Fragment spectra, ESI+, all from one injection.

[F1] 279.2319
- [127.112,999] "C8H15O+"
- [109.101,831] "C8H13+"
- [57.070,678] "C4H9+"
- [279.232,641] "C18H31O2+ precursor"
- [95.085,615] "C7H11+"
- [135.117,568] "C10H15+"
- [81.070,510] "C6H9+"
- [67.054,376] "C5H7+"
- [119.086,320] "C9H11+"
- [261.221,263] "C18H29O+ (H2O lost)"
- [123.117,254] "C9H15+"
- [121.101,232] "C9H13+"
- [107.085,212] "C8H11+"
- [93.070,202] "C7H9+"
What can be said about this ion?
Ion formula C18H31O2+; adduct and structure open. (p = 1.00). Retention 8.2 min.

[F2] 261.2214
- [261.221,999] "C18H29O+ precursor"
- [243.211,270] "C18H27+ (H2O lost)"
- [135.117,114] "C10H15+"
- [121.101,99] "C9H13+"
- [149.096,95] "C10H13O+"
- [119.085,88] "C9H11+"
- [95.085,86] "C7H11+"
- [159.117,81] "C12H15+"
- [173.133,71] "C13H17+ (C5H12O lost)"
- [133.101,70] "C10H13+"
- [109.101,62] "C8H13+"
- [163.112,60] "C11H15O+ (C7H14 lost)"
- [131.086,59] "C10H11+"
- [93.070,58] "C7H9+"
What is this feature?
Ion formula C18H29O+; adduct and structure open. (p = 1.00). Retention 8.2 min.

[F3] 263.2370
- [263.237,999] "C18H31O+ precursor"
- [245.226,602] "C18H29+ (H2O lost)"
- [95.085,454] "C7H11+"
- [109.101,412] "C8H13+"
- [81.070,355] "C6H9+"
- [123.117,225] "C9H15+"
- [133.101,176] "C10H13+"
- [147.117,142] "C11H15+"
- [135.117,141] "C10H15+"
- [121.101,138] "C9H13+"
- [161.132,138] "C12H17+"
- [149.132,130] "C11H17+"
- [67.054,119] "C5H7+"
- [119.085,113] "C9H11+"
What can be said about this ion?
Ion formula C18H31O+; adduct and structure open. Class: Fatty Acyls. (p = 1.00). Retention 8.2 min.

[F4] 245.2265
- [245.226,999] "C18H29+ precursor"
- [133.101,224] "C10H13+"
- [147.117,223] "C11H15+ (C7H14 lost)"
- [161.132,219] "C12H17+ (C6H12 lost)"
- [175.148,193] "C13H19+ (C5H10 lost)"
- [189.164,144] "C14H21+ (C4H8 lost)"
- [163.148,120] "C12H19+ (C6H10 lost)"
- [119.085,120] "C9H11+"
- [121.101,105] "C9H13+"
- [149.132,101] "C11H17+ (C7H12 lost)"
- [135.117,82] "C10H15+"
- [109.101,73] "C8H13+"
- [105.070,65] "C8H9+"
- [107.085,61] "C8H11+"
Identity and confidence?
Ion formula C18H29+; adduct and structure open. May be an in-source fragment. (p = 1.00). Retention 8.3 min.

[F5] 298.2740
- [263.237,999] "C18H31O+ (H2O + NH3 lost)"
- [245.226,603] "C18H29+ (2 H2O + NH3 lost)"
- [280.264,465] "C18H34NO+ (H2O lost)"
- [298.274,433] "C18H36NO2+ precursor"
- [281.248,344] "C18H33O2+ (NH3 lost)"
- [264.240,119]
- [179.143,107]
- [193.159,101]
- [175.148,89]
- [161.133,81] "C12H17+"
- [165.128,74]
- [149.133,72] "C11H17+"
- [207.174,70]
- [163.148,68] "C12H19+"
Best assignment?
Ion formula C18H36NO2+; adduct and structure open. Class: Fatty Acyls. (p = 1.00). Retention 8.3 min.
Candidates for C18H35NO2 [M+H]+, with the chance of each: CCCCCCCCCC(=O)CCCCCCCC(N)=O (in silico): 13%; 10-oxooctadecanamide, CCCCCCCCC(=O)CCCCCCCCC(N)=O: 3%; none of these: 84%

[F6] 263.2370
- [263.237,999] "C18H31O+ precursor"
- [245.226,686] "C18H29+ (H2O lost)"
- [95.085,453] "C7H11+"
- [109.101,367] "C8H13+"
- [81.070,311] "C6H9+"
- [123.117,220] "C9H15+"
- [133.101,204] "C10H13+"
- [135.117,187] "C10H15+"
- [147.117,179] "C11H15+"
- [161.133,173] "C12H17+"
- [121.101,167] "C9H13+"
- [149.133,159] "C11H17+"
- [119.085,123] "C9H11+"
- [175.148,121] "C13H19+ (C5H12O lost)"
Identity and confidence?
Ion formula C18H31O+; adduct and structure open. Class: Fatty Acyls. (p = 1.00). Retention 8.3 min.

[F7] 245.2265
- [245.227,999] "C18H29+ precursor"
- [133.101,234] "C10H13+"
- [161.133,233] "C12H17+ (C6H12 lost)"
- [147.117,231] "C11H15+ (C7H14 lost)"
- [175.148,156] "C13H19+ (C5H10 lost)"
- [119.086,132] "C9H11+"
- [163.148,122] "C12H19+ (C6H10 lost)"
- [189.164,108] "C14H21+ (C4H8 lost)"
- [121.101,108] "C9H13+"
- [149.133,98] "C11H17+ (C7H12 lost)"
- [95.085,98] "C7H11+"
- [135.117,89] "C10H15+"
- [105.070,78] "C8H9+"
- [81.070,78] "C6H9+"
What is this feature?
Ion formula C18H29+; adduct and structure open. May be an in-source fragment. (p = 1.00). Retention 8.3 min.

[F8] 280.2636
- [280.263,999] "C18H34NO+ precursor"
- [245.226,159] "C18H29+ (H2O + NH3 lost)"
- [263.237,115] "C18H31O+ (NH3 lost)"
- [123.117,57] "C9H15+"
- [109.101,50] "C8H13+"
- [133.101,45] "C10H13+"
- [147.117,36] "C11H15+"
- [121.101,35] "C9H13+"
- [163.148,34] "C12H19+"
- [221.226,32] "C16H29+ (C2H5NO lost)"
- [135.117,32] "C10H15+"
- [161.132,28]
- [137.133,27] "C10H17+"
- [165.164,27] "C12H21+"
What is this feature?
Ion formula C18H34NO+; adduct and structure open. (p = 1.00) Possibly an in-source product of F5. Retention 8.3 min.

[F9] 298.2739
- [263.237,999] "C18H31O+ (H2O + NH3 lost)"
- [245.227,590] "C18H29+ (2 H2O + NH3 lost)"
- [298.274,417] "C18H36NO2+ precursor"
- [280.264,400] "C18H34NO+ (H2O lost)"
- [281.248,354] "C18H33O2+ (NH3 lost)"
- [264.241,130]
- [179.143,92]
- [193.159,81]
- [175.148,80]
- [161.133,73] "C12H17+"
- [165.128,71]
- [246.230,68]
- [149.133,66] "C11H17+"
- [207.175,63]
Identity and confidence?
Ion formula C18H36NO2+; adduct and structure open. Class: Fatty Acyls. (p = 1.00). Retention 8.3 min.
Candidates for C18H35NO2 [M+H]+, with the chance of each: CCCCCCCCCC(=O)CCCCCCCC(N)=O (in silico): 13%; 10-oxooctadecanamide, CCCCCCCCC(=O)CCCCCCCCC(N)=O: 3%; none of these: 84%

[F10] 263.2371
- [263.237,999] "C18H31O+ precursor"
- [245.226,688] "C18H29+ (H2O lost)"
- [95.085,406] "C7H11+"
- [109.101,352] "C8H13+"
- [81.070,327] "C6H9+"
- [133.101,206] "C10H13+"
- [123.117,201] "C9H15+"
- [147.117,189] "C11H15+"
- [161.133,173] "C12H17+"
- [121.101,168] "C9H13+"
- [149.133,144] "C11H17+"
- [119.086,128] "C9H11+"
- [135.117,126] "C10H15+"
- [163.148,126] "C12H19+"
Annotation?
Ion formula C18H31O+; adduct and structure open. Class: Fatty Acyls. (p = 1.00). Retention 8.3 min.

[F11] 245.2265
- [245.226,999] "C18H29+ precursor"
- [161.133,251] "C12H17+ (C6H12 lost)"
- [147.117,233] "C11H15+ (C7H14 lost)"
- [133.101,229] "C10H13+"
- [175.148,157] "C13H19+ (C5H10 lost)"
- [119.085,139] "C9H11+"
- [189.164,135] "C14H21+ (C4H8 lost)"
- [121.101,121] "C9H13+"
- [163.148,112] "C12H19+ (C6H10 lost)"
- [95.085,111] "C7H11+"
- [149.133,104] "C11H17+ (C7H12 lost)"
- [135.117,100] "C10H15+"
- [105.070,93] "C8H9+"
- [81.070,84] "C6H9+"
What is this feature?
Ion formula C18H29+; adduct and structure open. May be an in-source fragment. (p = 1.00). Retention 8.3 min.

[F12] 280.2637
- [280.263,999] "C18H34NO+ precursor"
- [245.226,275] "C18H29+ (H2O + NH3 lost)"
- [263.237,234] "C18H31O+ (NH3 lost)"
- [109.101,126] "C8H13+"
- [149.132,76] "C11H17+"
- [123.117,73] "C9H15+"
- [147.117,71] "C11H15+"
- [133.101,68] "C10H13+"
- [135.117,65] "C10H15+"
- [163.148,58] "C12H19+"
- [161.132,54]
- [221.227,51] "C16H29+ (C2H5NO lost)"
- [114.091,50] "C6H12NO+"
- [121.101,49] "C9H13+"
What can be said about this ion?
Ion formula C18H34NO+; adduct and structure open. (p = 0.99). Retention 8.3 min.

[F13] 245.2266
- [245.226,999] "C18H29+ precursor"
- [161.133,226] "C12H17+ (C6H12 lost)"
- [147.117,210] "C11H15+ (C7H14 lost)"
- [133.101,205] "C10H13+"
- [175.148,137] "C13H19+ (C5H10 lost)"
- [119.085,122] "C9H11+"
- [95.085,110] "C7H11+"
- [189.164,102] "C14H21+ (C4H8 lost)"
- [149.133,97] "C11H17+ (C7H12 lost)"
- [163.148,93] "C12H19+ (C6H10 lost)"
- [121.101,88] "C9H13+"
- [135.117,85] "C10H15+"
- [105.070,80] "C8H9+"
- [81.070,66] "C6H9+"
Best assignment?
Ion formula C18H29+; adduct and structure open. May be an in-source fragment. (p = 1.00). Retention 8.3 min.

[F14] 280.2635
- [263.237,999] "C18H31O+ (NH3 lost)"
- [245.226,938] "C18H29+ (H2O + NH3 lost)"
- [265.020,625]
- [266.999,348]
- [264.240,341]
- [246.230,295]
- [149.133,117] "C11H17+"
- [175.148,104]
- [161.133,97]
- [163.148,82] "C12H19+"
- [189.164,80]
- [147.117,65] "C11H15+"
- [135.117,61] "C10H15+"
- [184.170,53] "C11H22NO+ (C7H12 lost)"
What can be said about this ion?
Ion formula C18H34NO+; adduct and structure open. (p = 0.94). Retention 8.4 min.

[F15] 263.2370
- [263.237,999] "C18H31O+ precursor"
- [245.226,410] "C18H29+ (H2O lost)"
- [95.085,269] "C7H11+"
- [109.101,243] "C8H13+"
- [81.070,179] "C6H9+"
- [123.117,136] "C9H15+"
- [133.101,132] "C10H13+"
- [121.101,122] "C9H13+"
- [161.133,111] "C12H17+"
- [147.117,110] "C11H15+"
- [135.117,110] "C10H15+"
- [107.085,83] "C8H11+"
- [119.086,70] "C9H11+"
- [67.054,70] "C5H7+"
What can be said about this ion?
Ion formula C18H31O+; adduct and structure open. Class: Fatty Acyls. (p = 1.00). Retention 8.4 min.

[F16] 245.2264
- [245.226,999] "C18H29+ precursor"
- [147.117,227] "C11H15+ (C7H14 lost)"
- [161.133,208] "C12H17+ (C6H12 lost)"
- [133.101,205] "C10H13+"
- [175.148,175] "C13H19+ (C5H10 lost)"
- [189.164,128] "C14H21+ (C4H8 lost)"
- [163.148,121] "C12H19+ (C6H10 lost)"
- [95.085,119] "C7H11+"
- [119.085,116] "C9H11+"
- [121.101,95] "C9H13+"
- [135.117,92] "C10H15+"
- [149.133,77] "C11H17+ (C7H12 lost)"
- [81.070,73] "C6H9+"
- [109.101,73] "C8H13+"
Identity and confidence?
Ion formula C18H29+; adduct and structure open. May be an in-source fragment. (p = 1.00). Retention 8.4 min.

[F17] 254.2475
- [219.211,999] "C16H27+ (H2O + NH3 lost)"
- [237.221,704] "C16H29O+ (NH3 lost)"
- [254.248,277] "C16H32NO+ precursor"
- [149.133,171]
- [163.148,140]
- [220.214,124]
- [135.117,109] "C10H15+"
- [238.225,100]
- [142.123,48] "C8H16NO+"
- [137.132,45] "C10H17+"
- [184.170,43] "C11H22NO+ (C5H10 lost)"
- [170.154,41] "C10H20NO+ (C6H12 lost)"
- [177.164,41] "C13H21+ (C3H11NO lost)"
- [198.185,36]
What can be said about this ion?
Ion formula C16H32NO+; adduct and structure open. Class: Fatty Acyls. (p = 1.00). Retention 8.5 min.

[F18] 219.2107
- [219.210,999] "C16H27+ precursor"
- [135.117,516] "C10H15+ (C6H12 lost)"
- [149.132,466] "C11H17+ (C5H10 lost)"
- [163.148,324] "C12H19+ (C4H8 lost)"
- [121.101,320] "C9H13+ (C7H14 lost)"
- [107.085,247] "C8H11+"
- [93.070,162] "C7H9+"
- [95.085,161] "C7H11+"
- [81.070,125] "C6H9+"
- [109.101,120] "C8H13+"
- [177.164,112] "C13H21+ (C3H6 lost)"
- [123.117,94] "C9H15+ (C7H12 lost)"
- [137.132,83] "C10H17+ (C6H10 lost)"
- [83.085,52] "C6H11+"
What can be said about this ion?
Ion formula C16H27+; adduct and structure open. (p = 1.00). Retention 8.5 min.

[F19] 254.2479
- [219.211,999] "C16H27+ (H2O + NH3 lost)"
- [237.221,714] "C16H29O+ (NH3 lost)"
- [254.248,288] "C16H32NO+ precursor"
- [149.132,172]
- [163.148,139]
- [135.117,124] "C10H15+"
- [220.214,106]
- [238.225,89]
- [137.132,51] "C10H17+"
- [142.123,45] "C8H16NO+"
- [139.112,38]
- [170.154,37]
- [177.164,37]
- [184.170,36]
Annotation?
Ion formula C16H32NO+; adduct and structure open. Class: Fatty Acyls. (p = 1.00). Retention 8.6 min.

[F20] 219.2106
- [219.211,999] "C16H27+ precursor"
- [135.117,505] "C10H15+ (C6H12 lost)"
- [149.132,430] "C11H17+ (C5H10 lost)"
- [121.101,330] "C9H13+ (C7H14 lost)"
- [163.148,304] "C12H19+ (C4H8 lost)"
- [107.085,219] "C8H11+"
- [95.085,160] "C7H11+"
- [93.070,150] "C7H9+"
- [81.070,109] "C6H9+"
- [109.101,109] "C8H13+"
- [177.164,105] "C13H21+ (C3H6 lost)"
- [123.117,88] "C9H15+ (C7H12 lost)"
- [137.132,86] "C10H17+ (C6H10 lost)"
- [83.085,54] "C6H11+"
What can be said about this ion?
Ion formula C16H27+; adduct and structure open. (p = 1.00). Retention 8.6 min.

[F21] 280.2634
- [263.237,999] "C18H31O+ (NH3 lost)"
- [245.226,885] "C18H29+ (H2O + NH3 lost)"
- [264.240,205]
- [246.230,160]
- [149.133,102] "C11H17+"
- [175.148,87]
- [163.148,85] "C12H19+"
- [161.133,83]
- [189.164,67]
- [147.117,61] "C11H15+"
- [135.117,57] "C10H15+"
- [165.164,49] "C12H21+"
- [184.170,46] "C11H22NO+ (C7H12 lost)"
- [156.138,42] "C9H18NO+"
Best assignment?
Ion formula C18H34NO+; adduct and structure open. (p = 1.00). Retention 8.7 min.

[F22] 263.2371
- [263.237,999] "C18H31O+ precursor"
- [245.226,431] "C18H29+ (H2O lost)"
- [95.085,340] "C7H11+"
- [109.101,271] "C8H13+"
- [81.070,245] "C6H9+"
- [123.117,160] "C9H15+"
- [147.117,131] "C11H15+"
- [133.101,121] "C10H13+"
- [161.133,115] "C12H17+"
- [121.101,112] "C9H13+"
- [137.133,104] "C10H17+"
- [135.117,97] "C10H15+"
- [149.133,89] "C11H17+"
- [175.148,86] "C13H19+ (C5H12O lost)"
What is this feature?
Ion formula C18H31O+; adduct and structure open. Class: Fatty Acyls. (p = 1.00). Retention 8.7 min.

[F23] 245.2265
- [245.226,999] "C18H29+ precursor"
- [161.133,231] "C12H17+ (C6H12 lost)"
- [147.117,224] "C11H15+ (C7H14 lost)"
- [133.101,198] "C10H13+"
- [175.148,164] "C13H19+ (C5H10 lost)"
- [189.164,150] "C14H21+ (C4H8 lost)"
- [163.148,116] "C12H19+ (C6H10 lost)"
- [119.086,105] "C9H11+"
- [95.085,94] "C7H11+"
- [121.101,93] "C9H13+"
- [149.133,91] "C11H17+ (C7H12 lost)"
- [135.117,76] "C10H15+"
- [109.101,72] "C8H13+"
- [105.070,71] "C8H9+"
What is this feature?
Ion formula C18H29+; adduct and structure open. May be an in-source fragment. (p = 1.00). Retention 8.7 min.

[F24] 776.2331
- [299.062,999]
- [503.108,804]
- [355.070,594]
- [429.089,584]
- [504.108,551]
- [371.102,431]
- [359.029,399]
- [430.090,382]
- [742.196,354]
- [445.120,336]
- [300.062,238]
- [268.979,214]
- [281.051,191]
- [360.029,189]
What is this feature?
Not annotated. Retention 8.8 min.

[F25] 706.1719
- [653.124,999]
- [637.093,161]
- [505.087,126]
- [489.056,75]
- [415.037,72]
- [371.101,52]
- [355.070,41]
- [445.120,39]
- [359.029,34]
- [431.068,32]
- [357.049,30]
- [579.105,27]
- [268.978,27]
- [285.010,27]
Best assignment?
Not annotated. Retention 8.8 min.

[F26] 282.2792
- [247.242,999] "C18H31+ (H2O + NH3 lost)"
- [265.253,774] "C18H33O+ (NH3 lost)"
- [282.280,440] "C18H36NO+ precursor"
- [149.133,190] "C11H17+"
- [163.148,156]
- [248.246,146]
- [266.256,136]
- [135.117,130] "C10H15+"
- [177.164,113]
- [191.180,83]
- [156.139,57] "C9H18NO+"
- [198.186,53] "C12H24NO+ (C6H12 lost)"
- [142.123,53] "C8H16NO+"
- [212.201,51] "C13H26NO+ (C5H10 lost)"
Best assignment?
Ion formula C18H36NO+; adduct and structure open. (p = 1.00). Retention 9.0 min.

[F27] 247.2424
- [247.242,999] "C18H31+ precursor"
- [135.117,586] "C10H15+"
- [149.133,473] "C11H17+ (C7H14 lost)"
- [121.101,405] "C9H13+"
- [163.148,294] "C12H19+ (C6H12 lost)"
- [107.085,263] "C8H11+"
- [95.085,249] "C7H11+"
- [177.164,207] "C13H21+ (C5H10 lost)"
- [93.070,184] "C7H9+"
- [109.101,174] "C8H13+"
- [191.179,169] "C14H23+ (C4H8 lost)"
- [81.070,165] "C6H9+"
- [123.117,88] "C9H15+"
- [205.195,84] "C15H25+ (C3H6 lost)"
Which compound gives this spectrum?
Ion formula C18H31+; adduct and structure open. (p = 1.00). Retention 9.0 min.

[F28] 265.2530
- [265.253,999] "C18H33O+ precursor"
- [97.101,360] "C7H13+"
- [83.085,325] "C6H11+"
- [95.085,290] "C7H11+"
- [69.070,269] "C5H9+"
- [247.242,268] "C18H31+ (H2O lost)"
- [81.070,222] "C6H9+"
- [109.101,214] "C8H13+"
- [135.117,176] "C10H15+"
- [111.117,162] "C8H15+"
- [111.080,155] "C7H11O+"
- [121.101,151] "C9H13+"
- [149.133,147] "C11H17+"
- [97.065,143] "C6H9O+"
Which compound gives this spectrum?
Ion formula C18H33O+; adduct and structure open. Class: Fatty Acyls. (p = 1.00). Retention 9.0 min.

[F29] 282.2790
- [247.242,999] "C18H31+ (H2O + NH3 lost)"
- [265.253,839] "C18H33O+ (NH3 lost)"
- [282.280,310] "C18H36NO+ precursor"
- [149.133,172] "C11H17+"
- [163.148,148]
- [248.246,134]
- [266.256,126]
- [135.117,121] "C10H15+"
- [177.164,100]
- [191.180,71]
- [198.186,50] "C12H24NO+ (C6H12 lost)"
- [151.148,49] "C11H19+"
- [156.139,49] "C9H18NO+"
- [142.123,49] "C8H16NO+"
Best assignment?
Ion formula C18H36NO+; adduct and structure open. (p = 1.00). Retention 9.0 min.

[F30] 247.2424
- [247.242,999] "C18H31+ precursor"
- [135.117,612] "C10H15+"
- [149.133,468] "C11H17+ (C7H14 lost)"
- [121.101,421] "C9H13+"
- [163.148,301] "C12H19+ (C6H12 lost)"
- [95.085,258] "C7H11+"
- [107.085,247] "C8H11+"
- [177.164,207] "C13H21+ (C5H10 lost)"
- [93.070,202] "C7H9+"
- [109.101,175] "C8H13+"
- [81.070,170] "C6H9+"
- [191.180,162] "C14H23+ (C4H8 lost)"
- [123.117,94] "C9H15+"
- [83.085,93] "C6H11+"
Which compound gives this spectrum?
Ion formula C18H31+; adduct and structure open. (p = 1.00). Retention 9.0 min.

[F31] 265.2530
- [265.253,999] "C18H33O+ precursor"
- [97.101,434] "C7H13+"
- [83.085,384] "C6H11+"
- [95.085,342] "C7H11+"
- [247.242,320] "C18H31+ (H2O lost)"
- [69.070,312] "C5H9+"
- [81.070,248] "C6H9+"
- [135.117,243] "C10H15+"
- [109.101,233] "C8H13+"
- [111.117,184] "C8H15+"
- [121.101,172] "C9H13+"
- [111.080,161] "C7H11O+"
- [149.133,161] "C11H17+"
- [97.065,151] "C6H9O+"
Annotation?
Ion formula C18H33O+; adduct and structure open. Class: Fatty Acyls. (p = 1.00) Possibly an in-source product of F26. Retention 9.0 min.

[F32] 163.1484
- [163.148,999] "C12H19+ precursor"
- [107.085,242] "C8H11+ (C4H8 lost)"
- [121.101,221] "C9H13+ (C3H6 lost)"
- [135.117,105] "C10H15+ (C2H4 lost)"
- [152.020,15]
- [150.188,15]
- [139.169,14]
Best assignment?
Ion formula C12H19+; adduct and structure open. (p = 0.99). Retention 9.0 min.

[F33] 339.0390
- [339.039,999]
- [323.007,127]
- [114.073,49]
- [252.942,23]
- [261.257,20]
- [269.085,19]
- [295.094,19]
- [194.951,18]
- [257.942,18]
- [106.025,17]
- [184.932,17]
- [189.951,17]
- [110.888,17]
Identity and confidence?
Unknown. Retention 9.1 min.

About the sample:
Organism: Cyanobacteria
Instrument: LTQ Orbitrap Elite
Preparation in this study: LTQ Orbitrap Elite, high-resolution Orbitrap readout; targeted and DDA MS2 and MS3 with HCD and CID fragmentation.
Run type: standard
Material: toronamide
Method: DDA MS3
Title: Toronamide high-resolution MS2 and MS3
